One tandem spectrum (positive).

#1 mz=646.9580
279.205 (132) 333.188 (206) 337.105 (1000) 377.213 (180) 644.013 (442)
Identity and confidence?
Unknown. tR 9.2 min.

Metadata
Source given for the study: food fermentation metagenome
Instrument: maXis
Preparation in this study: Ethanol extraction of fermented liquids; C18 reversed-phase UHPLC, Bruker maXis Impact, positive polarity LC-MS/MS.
Extract: ethanol
Material: Beer
Setting: beverage
Food ontology: plant
Method: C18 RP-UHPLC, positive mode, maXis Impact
Data set: GFOP - Food - Plate3 fermentedLQ
